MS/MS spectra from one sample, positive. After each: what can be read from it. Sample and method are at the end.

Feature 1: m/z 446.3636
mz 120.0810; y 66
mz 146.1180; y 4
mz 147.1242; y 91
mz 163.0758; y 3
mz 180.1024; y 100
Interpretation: Ion C28H48NO3+, likely [M+H]+ of C28H47NO3; structure open. Likely class: Carboxylic acids and derivatives. Estimated probability 0.97. It comes off at 808 s.
Candidates for C28H47NO3 [M+H]+, with the chance of each: methyl (2S)-2-(octadecanoylamino)-3-phenylpropanoate, CCCCCCCCCCCCCCCCCC(=O)NC(Cc1ccccc1)C(=O)OC (in silico) 11%; 2-(nonadecanoylamino)-3-phenylpropanoic acid, CCCCCCCCCCCCCCCCCCC(=O)NC(Cc1ccccc1)C(=O)O (in silico) 4%; other 85%
Peak assignments: 120.0810: C8H10N+; 146.1180: C7H16NO2+; 180.1024: C10H14NO2+

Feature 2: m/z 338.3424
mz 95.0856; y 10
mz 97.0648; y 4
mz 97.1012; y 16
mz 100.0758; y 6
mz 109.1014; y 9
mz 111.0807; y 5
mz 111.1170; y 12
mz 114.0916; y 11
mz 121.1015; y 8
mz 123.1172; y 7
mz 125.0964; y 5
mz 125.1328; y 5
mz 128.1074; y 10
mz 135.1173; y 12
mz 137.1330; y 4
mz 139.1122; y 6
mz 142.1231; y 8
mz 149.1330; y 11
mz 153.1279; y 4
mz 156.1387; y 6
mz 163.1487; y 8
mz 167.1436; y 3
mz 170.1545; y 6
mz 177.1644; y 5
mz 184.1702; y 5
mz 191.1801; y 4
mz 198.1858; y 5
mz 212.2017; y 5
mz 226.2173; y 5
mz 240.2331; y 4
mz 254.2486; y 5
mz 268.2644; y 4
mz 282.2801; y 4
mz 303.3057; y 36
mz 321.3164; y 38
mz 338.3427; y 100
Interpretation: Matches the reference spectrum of FA 22:1 amide: C22H43NO, ion [M+H]+. Belongs to fatty acid amide. It comes off at 818 s.
Peak assignments: 97.1012: C7H13+; 109.1014: C8H13+; 111.1170: C8H15+; 114.0916: C6H12NO+; 121.1015: C9H13+; 123.1172: C9H15+; 125.1328: C9H17+; 128.1074: C7H14NO+; 135.1173: C10H15+; 137.1330: C10H17+; 139.1122: C9H15O+; 142.1231: C8H16NO+; 149.1330: C11H17+; 153.1279: C10H17O+; 156.1387: C9H18NO+; 163.1487: C12H19+; 167.1436: C11H19O+; 170.1545: C10H20NO+; 177.1644: C13H21+; 184.1702: C11H22NO+; 198.1858: C12H24NO+; 212.2017: C13H26NO+; 226.2173: C14H28NO+; 240.2331: C15H30NO+; 254.2486: C16H32NO+; 268.2644: C17H34NO+; 282.2801: C18H36NO+; 303.3057: C22H39+; 321.3164: C22H41O+; 338.3427: C22H44NO+ (precursor)

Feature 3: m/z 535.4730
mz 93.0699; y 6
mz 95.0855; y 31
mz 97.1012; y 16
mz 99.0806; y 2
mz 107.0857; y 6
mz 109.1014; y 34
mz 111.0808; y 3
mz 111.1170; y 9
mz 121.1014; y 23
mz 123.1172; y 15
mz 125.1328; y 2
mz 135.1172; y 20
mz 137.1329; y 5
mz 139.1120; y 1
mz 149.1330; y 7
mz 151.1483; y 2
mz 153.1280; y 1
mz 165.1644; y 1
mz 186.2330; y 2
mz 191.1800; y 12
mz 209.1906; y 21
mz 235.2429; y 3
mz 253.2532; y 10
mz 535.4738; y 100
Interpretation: Ion formula C34H63O4+; adduct and structure open. Likely class: Glycerolipids. Estimated probability 0.95. It comes off at 819 s.
Peak assignments: 93.0699: C7H9+; 95.0855: C7H11+; 97.1012: C7H13+; 99.0806: C6H11O+; 107.0857: C8H11+; 109.1014: C8H13+; 111.0808: C7H11O+; 111.1170: C8H15+; 121.1014: C9H13+; 123.1172: C9H15+; 125.1328: C9H17+; 135.1172: C10H15+; 137.1329: C10H17+; 149.1330: C11H17+; 151.1483: C11H19+; 153.1280: C10H17O+; 191.1800: C14H23+; 209.1906: C14H25O+; 235.2429: C17H31+; 253.2532: C17H33O+; 535.4738: C34H63O4+ (precursor)

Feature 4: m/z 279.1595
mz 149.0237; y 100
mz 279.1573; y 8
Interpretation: Ion C16H23O4+, likely [M+H]+ of C16H22O4; structure open. Likely class: Benzene and substituted derivatives. Estimated probability 0.96. It comes off at 819 s.
Candidates for C16H22O4 [M+H]+, with the chance of each: Dibutyl phthalate, CCCCOC(=O)c1ccccc1C(=O)OCCCC 35%; Octyl hydrogen phthalate, CCCCCCCCOC(=O)c1ccccc1C(=O)O 6%; Diisobutyl phthalate, CC(C)COC(=O)c1ccccc1C(=O)OCC(C)C 4%; other 55%
Peak assignments: 149.0237: C8H5O3+; 279.1573: C16H23O4+ (precursor)

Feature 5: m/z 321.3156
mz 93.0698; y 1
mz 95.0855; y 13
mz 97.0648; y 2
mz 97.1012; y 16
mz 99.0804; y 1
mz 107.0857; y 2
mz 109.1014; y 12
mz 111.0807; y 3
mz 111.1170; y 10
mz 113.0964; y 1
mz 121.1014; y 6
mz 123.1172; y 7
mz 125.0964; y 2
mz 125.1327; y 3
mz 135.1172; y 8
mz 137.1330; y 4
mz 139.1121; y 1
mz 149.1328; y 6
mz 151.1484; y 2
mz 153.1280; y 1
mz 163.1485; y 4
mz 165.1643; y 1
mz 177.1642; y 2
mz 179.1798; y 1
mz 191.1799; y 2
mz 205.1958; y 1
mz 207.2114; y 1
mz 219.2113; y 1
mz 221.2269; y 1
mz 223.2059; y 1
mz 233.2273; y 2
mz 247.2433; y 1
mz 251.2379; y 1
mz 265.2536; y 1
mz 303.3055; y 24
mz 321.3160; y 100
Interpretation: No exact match. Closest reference: Lactobacillic acid, CCCCCCC1CC1CCCCCCCCCC(=O)O ([M+H-H2O]+ 279.2682), shifted by +42.0470 (+C3H6). That gives C22H41O+. It comes off at 822 s.
Peak assignments: 93.0698: C7H9+; 95.0855: C7H11+; 97.0648: C6H9O+; 97.1012: C7H13+; 99.0804: C6H11O+; 107.0857: C8H11+; 109.1014: C8H13+; 111.0807: C7H11O+; 111.1170: C8H15+; 113.0964: C7H13O+; 121.1014: C9H13+; 123.1172: C9H15+; 125.0964: C8H13O+; 125.1327: C9H17+; 135.1172: C10H15+; 137.1330: C10H17+; 139.1121: C9H15O+; 149.1328: C11H17+; 151.1484: C11H19+; 153.1280: C10H17O+; 163.1485: C12H19+; 165.1643: C12H21+; 177.1642: C13H21+; 179.1798: C13H23+; 191.1799: C14H23+; 205.1958: C15H25+; 207.2114: C15H27+; 219.2113: C16H27+; 221.2269: C16H29+; 233.2273: C17H29+; 247.2433: C18H31+; 251.2379: C17H31O+; 303.3055: C22H39+; 321.3160: C22H41O+ (precursor)

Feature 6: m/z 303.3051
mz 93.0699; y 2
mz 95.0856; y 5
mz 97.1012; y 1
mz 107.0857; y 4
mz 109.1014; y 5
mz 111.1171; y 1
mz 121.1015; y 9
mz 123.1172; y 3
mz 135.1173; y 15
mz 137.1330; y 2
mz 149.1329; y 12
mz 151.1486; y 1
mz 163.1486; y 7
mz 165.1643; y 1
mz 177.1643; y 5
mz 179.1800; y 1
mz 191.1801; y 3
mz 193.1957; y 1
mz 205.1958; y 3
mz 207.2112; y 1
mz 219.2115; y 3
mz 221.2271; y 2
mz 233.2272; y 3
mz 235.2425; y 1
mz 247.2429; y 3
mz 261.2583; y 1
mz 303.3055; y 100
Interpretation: Ion formula C22H39+; adduct and structure open. May be an in-source fragment. Estimated probability 1.00. It comes off at 824 s.
Peak assignments: 93.0699: C7H9+; 95.0856: C7H11+; 97.1012: C7H13+; 107.0857: C8H11+; 109.1014: C8H13+; 111.1171: C8H15+; 121.1015: C9H13+; 123.1172: C9H15+; 135.1173: C10H15+; 137.1330: C10H17+; 149.1329: C11H17+; 151.1486: C11H19+; 163.1486: C12H19+; 165.1643: C12H21+; 177.1643: C13H21+; 191.1801: C14H23+; 205.1958: C15H25+; 207.2112: C15H27+; 219.2115: C16H27+; 221.2271: C16H29+; 233.2272: C17H29+; 247.2429: C18H31+; 261.2583: C19H33+; 303.3055: C22H39+ (precursor)

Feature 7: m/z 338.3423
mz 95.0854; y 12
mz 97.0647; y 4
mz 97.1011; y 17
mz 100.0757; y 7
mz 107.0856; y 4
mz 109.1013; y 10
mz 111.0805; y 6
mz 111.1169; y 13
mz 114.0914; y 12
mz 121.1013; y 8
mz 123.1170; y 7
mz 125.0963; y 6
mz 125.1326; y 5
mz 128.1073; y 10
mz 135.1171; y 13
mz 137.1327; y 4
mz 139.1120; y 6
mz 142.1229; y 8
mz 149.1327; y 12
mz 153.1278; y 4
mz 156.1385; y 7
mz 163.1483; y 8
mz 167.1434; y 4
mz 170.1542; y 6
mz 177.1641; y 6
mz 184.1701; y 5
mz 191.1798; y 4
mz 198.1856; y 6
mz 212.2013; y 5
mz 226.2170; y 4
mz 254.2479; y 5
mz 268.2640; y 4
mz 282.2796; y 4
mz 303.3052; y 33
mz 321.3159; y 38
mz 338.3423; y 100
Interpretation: Lipid FA 22:1 amide (C22H43NO, [M+H]+), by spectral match. The chain is known only by its carbons and double bonds. Compound class: fatty acid amide. It comes off at 837 s.
Peak assignments: 97.1011: C7H13+; 109.1013: C8H13+; 111.1169: C8H15+; 114.0914: C6H12NO+; 121.1013: C9H13+; 123.1170: C9H15+; 125.1326: C9H17+; 128.1073: C7H14NO+; 135.1171: C10H15+; 137.1327: C10H17+; 139.1120: C9H15O+; 142.1229: C8H16NO+; 149.1327: C11H17+; 153.1278: C10H17O+; 156.1385: C9H18NO+; 163.1483: C12H19+; 167.1434: C11H19O+; 170.1542: C10H20NO+; 177.1641: C13H21+; 184.1701: C11H22NO+; 198.1856: C12H24NO+; 212.2013: C13H26NO+; 226.2170: C14H28NO+; 254.2479: C16H32NO+; 268.2640: C17H34NO+; 282.2796: C18H36NO+; 303.3052: C22H39+; 321.3159: C22H41O+; 338.3423: C22H44NO+ (precursor)

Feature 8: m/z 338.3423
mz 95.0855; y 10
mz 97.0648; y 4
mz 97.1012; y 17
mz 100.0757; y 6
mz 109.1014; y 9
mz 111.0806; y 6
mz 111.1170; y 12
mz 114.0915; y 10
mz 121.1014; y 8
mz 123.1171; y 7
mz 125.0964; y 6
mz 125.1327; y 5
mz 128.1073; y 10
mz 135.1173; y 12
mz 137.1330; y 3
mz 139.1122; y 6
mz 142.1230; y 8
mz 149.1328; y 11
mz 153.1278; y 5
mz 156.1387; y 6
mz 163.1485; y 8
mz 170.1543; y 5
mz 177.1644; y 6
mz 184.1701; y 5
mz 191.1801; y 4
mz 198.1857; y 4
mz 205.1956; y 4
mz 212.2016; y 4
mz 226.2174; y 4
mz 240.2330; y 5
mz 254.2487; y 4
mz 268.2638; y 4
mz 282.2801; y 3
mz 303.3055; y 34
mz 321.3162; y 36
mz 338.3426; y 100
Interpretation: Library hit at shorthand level: FA 22:1 amide | C22H43NO | [M+H]+. Double-bond position and branching are not determined. Belongs to fatty acid amide. It comes off at 847 s.
Peak assignments: 97.1012: C7H13+; 109.1014: C8H13+; 111.1170: C8H15+; 114.0915: C6H12NO+; 121.1014: C9H13+; 123.1171: C9H15+; 125.1327: C9H17+; 128.1073: C7H14NO+; 135.1173: C10H15+; 137.1330: C10H17+; 139.1122: C9H15O+; 142.1230: C8H16NO+; 149.1328: C11H17+; 153.1278: C10H17O+; 156.1387: C9H18NO+; 163.1485: C12H19+; 170.1543: C10H20NO+; 177.1644: C13H21+; 184.1701: C11H22NO+; 198.1857: C12H24NO+; 212.2016: C13H26NO+; 226.2174: C14H28NO+; 240.2330: C15H30NO+; 254.2487: C16H32NO+; 268.2638: C17H34NO+; 282.2801: C18H36NO+; 303.3055: C22H39+; 321.3162: C22H41O+; 338.3426: C22H44NO+ (precursor)

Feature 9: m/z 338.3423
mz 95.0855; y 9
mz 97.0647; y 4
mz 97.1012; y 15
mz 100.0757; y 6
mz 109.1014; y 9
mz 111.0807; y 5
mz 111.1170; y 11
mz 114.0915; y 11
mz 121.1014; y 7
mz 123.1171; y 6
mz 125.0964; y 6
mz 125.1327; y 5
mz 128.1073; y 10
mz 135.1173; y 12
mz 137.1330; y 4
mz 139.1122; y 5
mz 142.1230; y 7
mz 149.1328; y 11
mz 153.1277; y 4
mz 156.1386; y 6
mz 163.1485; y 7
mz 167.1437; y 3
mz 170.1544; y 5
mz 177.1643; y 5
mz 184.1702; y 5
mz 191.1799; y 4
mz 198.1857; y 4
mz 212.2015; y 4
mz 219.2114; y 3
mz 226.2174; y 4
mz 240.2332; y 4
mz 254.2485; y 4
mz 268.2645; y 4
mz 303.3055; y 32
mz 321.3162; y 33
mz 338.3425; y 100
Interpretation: Lipid FA 22:1 amide (C22H43NO, [M+H]+), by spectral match. Double-bond position and branching are not determined. Class: fatty acid amide. It comes off at 870 s.
Peak assignments: 97.1012: C7H13+; 109.1014: C8H13+; 111.1170: C8H15+; 114.0915: C6H12NO+; 121.1014: C9H13+; 123.1171: C9H15+; 125.1327: C9H17+; 128.1073: C7H14NO+; 135.1173: C10H15+; 137.1330: C10H17+; 139.1122: C9H15O+; 142.1230: C8H16NO+; 149.1328: C11H17+; 153.1277: C10H17O+; 156.1386: C9H18NO+; 163.1485: C12H19+; 167.1437: C11H19O+; 170.1544: C10H20NO+; 177.1643: C13H21+; 184.1702: C11H22NO+; 198.1857: C12H24NO+; 212.2015: C13H26NO+; 226.2174: C14H28NO+; 240.2332: C15H30NO+; 254.2485: C16H32NO+; 268.2645: C17H34NO+; 303.3055: C22H39+; 321.3162: C22H41O+; 338.3425: C22H44NO+ (precursor)

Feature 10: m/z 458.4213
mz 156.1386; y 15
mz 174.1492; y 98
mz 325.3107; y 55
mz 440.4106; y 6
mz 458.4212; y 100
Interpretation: Ion C27H56NO4+, likely [M+H]+ of C27H55NO4; structure open. Likely class: Fatty Acyls. Estimated probability 0.94. It comes off at 872 s.
Candidates for C27H55NO4 [M+H]+, with the chance of each: CCCCCCCCCCCCCCCCCC(=O)OC(C)CN(CC(C)O)CC(C)O (in silico) 10%; other 90%
Peak assignments: 156.1386: C9H18NO+; 174.1492: C9H20NO2+; 325.3107: C21H41O2+; 440.4106: C27H54NO3+; 458.4212: C27H56NO4+ (precursor)

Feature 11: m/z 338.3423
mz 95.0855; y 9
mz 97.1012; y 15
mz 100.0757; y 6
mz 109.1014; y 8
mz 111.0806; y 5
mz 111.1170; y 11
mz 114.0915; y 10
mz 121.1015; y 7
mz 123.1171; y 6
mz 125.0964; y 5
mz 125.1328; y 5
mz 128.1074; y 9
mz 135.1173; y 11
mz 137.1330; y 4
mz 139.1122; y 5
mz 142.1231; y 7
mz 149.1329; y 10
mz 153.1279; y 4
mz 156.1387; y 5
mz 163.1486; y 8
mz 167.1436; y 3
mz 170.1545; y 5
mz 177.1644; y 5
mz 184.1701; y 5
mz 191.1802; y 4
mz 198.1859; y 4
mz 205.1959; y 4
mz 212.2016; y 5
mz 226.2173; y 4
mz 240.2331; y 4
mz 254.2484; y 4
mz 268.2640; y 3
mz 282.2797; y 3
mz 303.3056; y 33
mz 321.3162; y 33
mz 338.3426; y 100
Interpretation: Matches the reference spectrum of FA 22:1 amide: C22H43NO, ion [M+H]+. Compound class: fatty acid amide. It comes off at 884 s.
Peak assignments: 97.1012: C7H13+; 109.1014: C8H13+; 111.1170: C8H15+; 114.0915: C6H12NO+; 121.1015: C9H13+; 123.1171: C9H15+; 125.1328: C9H17+; 128.1074: C7H14NO+; 135.1173: C10H15+; 137.1330: C10H17+; 139.1122: C9H15O+; 142.1231: C8H16NO+; 149.1329: C11H17+; 153.1279: C10H17O+; 156.1387: C9H18NO+; 163.1486: C12H19+; 167.1436: C11H19O+; 170.1545: C10H20NO+; 177.1644: C13H21+; 184.1701: C11H22NO+; 198.1859: C12H24NO+; 212.2016: C13H26NO+; 226.2173: C14H28NO+; 240.2331: C15H30NO+; 254.2484: C16H32NO+; 268.2640: C17H34NO+; 282.2797: C18H36NO+; 303.3056: C22H39+; 321.3162: C22H41O+; 338.3426: C22H44NO+ (precursor)

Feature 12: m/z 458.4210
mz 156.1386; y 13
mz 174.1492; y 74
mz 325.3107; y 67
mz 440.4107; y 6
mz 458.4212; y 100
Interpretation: Ion C27H56NO4+, likely [M+H]+ of C27H55NO4; structure open. Likely class: Fatty Acyls. Estimated probability 0.94. It comes off at 891 s.
Candidates for C27H55NO4 [M+H]+, with the chance of each: CCCCCCCCCCCCCCCCCC(=O)OC(C)CN(CC(C)O)CC(C)O (in silico) 10%; other 90%
Peak assignments: 156.1386: C9H18NO+; 174.1492: C9H20NO2+; 325.3107: C21H41O2+; 440.4107: C27H54NO3+; 458.4212: C27H56NO4+ (precursor)

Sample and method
Acquired on: LTQ Velos ETD
Run type: pooled QC
Method: lipidomics LC-MS/MS positive mode
Dataset: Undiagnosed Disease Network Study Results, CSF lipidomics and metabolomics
